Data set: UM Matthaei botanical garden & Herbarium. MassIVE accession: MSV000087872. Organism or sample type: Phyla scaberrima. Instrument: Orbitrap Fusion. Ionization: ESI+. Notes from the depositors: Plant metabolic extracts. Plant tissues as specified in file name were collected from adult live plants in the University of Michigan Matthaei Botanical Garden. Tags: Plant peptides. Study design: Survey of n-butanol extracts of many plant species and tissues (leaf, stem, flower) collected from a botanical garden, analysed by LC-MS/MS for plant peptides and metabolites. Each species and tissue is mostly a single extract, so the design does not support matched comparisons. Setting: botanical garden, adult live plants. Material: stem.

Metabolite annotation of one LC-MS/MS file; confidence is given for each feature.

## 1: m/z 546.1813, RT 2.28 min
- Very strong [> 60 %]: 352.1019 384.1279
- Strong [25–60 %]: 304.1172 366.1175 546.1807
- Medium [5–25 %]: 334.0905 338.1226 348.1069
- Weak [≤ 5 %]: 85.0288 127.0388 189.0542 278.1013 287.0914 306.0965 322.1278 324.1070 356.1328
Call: Ion formula probably C23H32NO14+. Another ion of the same compound would help confirm this. Estimated probability 0.72.
Annotated peaks: 85.0288 C4H5O2+; 304.1172 C16H18NO5+; 324.1070 C15H18NO7+; 338.1226 C16H20NO7+; 348.1069 C17H18NO7+ loss of C6H14O7; 352.1019 C16H18NO8+ loss of C7H14O6; 356.1328 C16H22NO8+ loss of C7H10O6; 366.1175 C17H20NO8+ loss of C6H12O6; 384.1279 C17H22NO9+ loss of C6H10O5; 546.1807 precursor

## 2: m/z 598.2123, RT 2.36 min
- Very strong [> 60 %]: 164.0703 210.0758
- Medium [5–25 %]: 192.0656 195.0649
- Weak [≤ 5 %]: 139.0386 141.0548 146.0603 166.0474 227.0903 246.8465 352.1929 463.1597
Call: Ion formula C27H36NO14+; adduct and structure open. Estimated probability 0.99.
Annotated peaks: 164.0703 C9H10NO2+; 192.0656 C10H10NO3+; 195.0649 C10H11O4+; 210.0758 C10H12NO4+

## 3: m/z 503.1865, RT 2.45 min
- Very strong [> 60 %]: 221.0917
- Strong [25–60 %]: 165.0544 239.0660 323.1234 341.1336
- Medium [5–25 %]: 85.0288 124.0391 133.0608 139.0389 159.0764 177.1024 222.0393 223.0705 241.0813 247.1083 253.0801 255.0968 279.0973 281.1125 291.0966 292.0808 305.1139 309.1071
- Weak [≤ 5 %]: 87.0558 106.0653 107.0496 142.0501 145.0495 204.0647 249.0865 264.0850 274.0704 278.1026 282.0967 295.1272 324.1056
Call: C21H31N2O12+; most likely C21H30N2O12 as [M+H]+. No structure assigned. Estimated probability 0.95.
Annotated peaks: 85.0288 C4H5O2+; 106.0653 C7H8N+; 124.0391 C6H6NO2+; 133.0608 C4H9N2O3+; 139.0389 C7H7O3+; 159.0764 C6H11N2O3+; 165.0544 C9H9O3+; 177.1024 C10H13N2O+; 204.0647 C11H10NO3+; 221.0917 C11H13N2O3+; 222.0393 C10H8NO5+; 223.0705 C10H11N2O4+; 239.0660 C10H11N2O5+; 241.0813 C10H13N2O5+; 247.1083 C13H15N2O3+; 255.0968 C11H15N2O5+; 279.0973 C13H15N2O5+; 281.1125 C13H17N2O5+; 282.0967 C13H16NO6+; 291.0966 C14H15N2O5+; 292.0808 C14H14NO6+; 309.1071 C14H17N2O6+ loss of C7H14O6; 323.1234 C15H19N2O6+ loss of C6H12O6; 341.1336 C15H21N2O7+ loss of C6H10O5

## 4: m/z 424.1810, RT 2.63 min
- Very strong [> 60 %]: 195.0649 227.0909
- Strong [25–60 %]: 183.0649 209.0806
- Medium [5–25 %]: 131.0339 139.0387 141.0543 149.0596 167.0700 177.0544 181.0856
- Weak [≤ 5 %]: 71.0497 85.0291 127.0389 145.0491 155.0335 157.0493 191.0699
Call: [M+NH4]+, C17H26O11, COC(=O)C1=COC(OC2OC(CO)C(O)C(O)C2O)C2C(C)OC(O)CC12, Morroniside [level 2] A positional isomer or stereoisomer could give the same spectrum.
Annotated peaks: 127.0389 C6H7O3+; 131.0339 C5H7O4+; 139.0387 C7H7O3+; 141.0543 C7H9O3+; 149.0596 C9H9O2+; 157.0493 C7H9O4+; 167.0700 C9H11O3+; 177.0544 C10H9O3+; 181.0856 C10H13O3+; 183.0649 C9H11O4+; 191.0699 C11H11O3+; 195.0649 C10H11O4+; 209.0806 C11H13O4+; 227.0909 C11H15O5+ loss of C6H15NO6

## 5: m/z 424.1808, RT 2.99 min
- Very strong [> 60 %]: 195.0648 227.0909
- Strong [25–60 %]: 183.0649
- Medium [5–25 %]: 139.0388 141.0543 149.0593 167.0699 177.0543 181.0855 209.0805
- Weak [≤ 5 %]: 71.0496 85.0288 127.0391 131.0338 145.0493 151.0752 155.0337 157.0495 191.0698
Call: [M+NH4]+, C17H26O11, COC(=O)C1=COC(OC2OC(CO)C(O)C(O)C2O)C2C(C)OC(O)CC12, Morroniside [level 2] No standard was run, so an isomer is possible.
Annotated peaks: 127.0391 C6H7O3+; 131.0338 C5H7O4+; 139.0388 C7H7O3+; 141.0543 C7H9O3+; 149.0593 C9H9O2+; 151.0752 C9H11O2+; 157.0495 C7H9O4+; 167.0699 C9H11O3+; 177.0543 C10H9O3+; 181.0855 C10H13O3+; 183.0649 C9H11O4+; 191.0698 C11H11O3+; 195.0648 C10H11O4+; 209.0805 C11H13O4+; 227.0909 C11H15O5+ loss of C6H15NO6

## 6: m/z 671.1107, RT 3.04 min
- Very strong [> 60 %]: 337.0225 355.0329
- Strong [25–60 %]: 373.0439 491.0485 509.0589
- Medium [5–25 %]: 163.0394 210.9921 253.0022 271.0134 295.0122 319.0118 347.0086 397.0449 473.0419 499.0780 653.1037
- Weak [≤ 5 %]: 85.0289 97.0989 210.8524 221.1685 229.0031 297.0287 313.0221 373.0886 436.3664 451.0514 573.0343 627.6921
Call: Formula only (level 4): C23H25F3N4O14S, [M+H]+.
Annotated peaks: 85.0289 C4H5O2+

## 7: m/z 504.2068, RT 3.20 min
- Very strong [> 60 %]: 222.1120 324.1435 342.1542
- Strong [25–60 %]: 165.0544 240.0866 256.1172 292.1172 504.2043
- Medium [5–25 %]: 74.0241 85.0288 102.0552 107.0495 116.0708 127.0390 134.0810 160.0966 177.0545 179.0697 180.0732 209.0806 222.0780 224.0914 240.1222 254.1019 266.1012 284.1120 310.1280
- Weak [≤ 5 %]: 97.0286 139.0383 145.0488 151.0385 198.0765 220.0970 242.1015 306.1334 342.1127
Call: Ion formula C22H34NO12+; adduct and structure open. Class: Prenol lipids. Estimated probability 0.94.
Annotated peaks: 74.0241 C2H4NO2+; 85.0288 C4H5O2+; 97.0286 C5H5O2+; 102.0552 C4H8NO2+; 107.0495 C7H7O+; 116.0708 C5H10NO2+; 127.0390 C6H7O3+; 134.0810 C5H12NO3+; 139.0383 C7H7O3+; 145.0488 C6H9O4+; 151.0385 C8H7O3+; 160.0966 C7H14NO3+; 165.0544 C9H9O3+; 177.0545 C10H9O3+; 179.0697 C10H11O3+; 198.0765 C9H12NO4+; 209.0806 C11H13O4+; 220.0970 C12H14NO3+; 222.1120 C12H16NO3+; 224.0914 C11H14NO4+; 240.0866 C11H14NO5+; 240.1222 C12H18NO4+; 242.1015 C11H16NO5+; 254.1019 C12H16NO5+; 256.1172 C12H18NO5+; 266.1012 C13H16NO5+; 284.1120 C13H18NO6+; 292.1172 C15H18NO5+; 306.1334 C16H20NO5+ loss of C6H14O7; 310.1280 C15H20NO6+ loss of C7H14O6; 324.1435 C16H22NO6+ loss of C6H12O6; 342.1542 C16H24NO7+ loss of C6H10O5; 504.2043 precursor

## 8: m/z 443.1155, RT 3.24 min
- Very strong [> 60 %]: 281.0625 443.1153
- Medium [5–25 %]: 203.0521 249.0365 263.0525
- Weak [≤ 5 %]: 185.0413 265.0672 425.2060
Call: C17H24NaO12+; most likely C17H24O12 as [M+Na]+. No structure assigned. Class: Prenol lipids. Estimated probability 1.00.
Annotated peaks: 203.0521 C6H12NaO6+; 249.0365 C10H10NaO6+ loss of C7H14O6; 263.0525 C11H12NaO6+ loss of C6H12O6; 265.0672 C11H14NaO6+ loss of C6H10O6; 281.0625 C11H14NaO7+ loss of C6H10O5; 443.1153 precursor

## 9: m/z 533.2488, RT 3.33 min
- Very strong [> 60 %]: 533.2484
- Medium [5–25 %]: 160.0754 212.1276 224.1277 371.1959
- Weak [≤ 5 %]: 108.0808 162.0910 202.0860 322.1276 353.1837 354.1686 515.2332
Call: C27H37N2O9+; most likely C27H36N2O9 as [M+H]+. No structure assigned. Class: Corynanthean-type alkaloids. Estimated probability 1.00.
Annotated peaks: 160.0754 C10H10NO+; 202.0860 C12H12NO2+; 212.1276 C11H18NO3+; 224.1277 C12H18NO3+; 371.1959 C21H27N2O4+ loss of C6H10O5; 533.2484 precursor
Ranked candidates for C27H36N2O9 [M+H]+: CC=C1CN2CCc3c([nH]c4cccc(OC5OC(CO)C(O)C(O)C5O)c34)C2CC1C(CO)C(=O)OC (in silico), p=15%; other, p=85%

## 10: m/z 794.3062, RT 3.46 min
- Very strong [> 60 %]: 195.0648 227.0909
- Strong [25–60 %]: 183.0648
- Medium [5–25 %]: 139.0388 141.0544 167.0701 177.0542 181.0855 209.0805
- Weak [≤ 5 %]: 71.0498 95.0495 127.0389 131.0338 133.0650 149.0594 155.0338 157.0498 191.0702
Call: C34H52NO20+; most likely C34H48O20 as [M+NH4]+. No structure assigned. Estimated probability 0.99.
Annotated peaks: 127.0389 C6H7O3+; 139.0388 C7H7O3+; 141.0544 C7H9O3+; 149.0594 C9H9O2+; 167.0701 C9H11O3+; 177.0542 C10H9O3+; 181.0855 C10H13O3+; 183.0648 C9H11O4+; 195.0648 C10H11O4+; 209.0805 C11H13O4+; 227.0909 C11H15O5+

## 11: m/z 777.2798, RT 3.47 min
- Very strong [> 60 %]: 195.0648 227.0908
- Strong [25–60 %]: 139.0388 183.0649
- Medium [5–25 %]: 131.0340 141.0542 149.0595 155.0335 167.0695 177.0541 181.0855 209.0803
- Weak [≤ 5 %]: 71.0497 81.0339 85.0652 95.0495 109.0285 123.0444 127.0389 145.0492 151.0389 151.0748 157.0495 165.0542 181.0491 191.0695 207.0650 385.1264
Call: Ion formula C34H49O20+; adduct and structure open. Estimated probability 1.00.
Annotated peaks: 127.0389 C6H7O3+; 131.0340 C5H7O4+; 139.0388 C7H7O3+; 141.0542 C7H9O3+; 149.0595 C9H9O2+; 155.0335 C7H7O4+; 157.0495 C7H9O4+; 167.0695 C9H11O3+; 177.0541 C10H9O3+; 181.0491 C9H9O4+; 181.0855 C10H13O3+; 183.0649 C9H11O4+; 191.0695 C11H11O3+; 195.0648 C10H11O4+; 209.0803 C11H13O4+; 227.0908 C11H15O5+

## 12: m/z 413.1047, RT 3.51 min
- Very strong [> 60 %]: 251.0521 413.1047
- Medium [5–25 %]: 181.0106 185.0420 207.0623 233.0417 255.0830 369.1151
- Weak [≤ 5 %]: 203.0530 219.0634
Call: Putatively Secologanoside 7-methyl ester (C16H22O11, [M+Na]+): C=CC1C(OC2OC(CO)C(O)C(O)C2O)OC=C(C(=O)O)C1CC(=O)O A positional isomer or stereoisomer could give the same spectrum.
Annotated peaks: 181.0106 C6H6NaO5+; 185.0420 C6H10NaO5+; 203.0530 C6H12NaO6+; 207.0623 C9H12NaO4+; 233.0417 C10H10NaO5+ loss of C6H12O6; 251.0521 C10H12NaO6+ loss of C6H10O5; 255.0830 C10H16NaO6+ loss of C6H6O5; 369.1151 C15H22NaO9+ loss of CO2; 413.1047 precursor
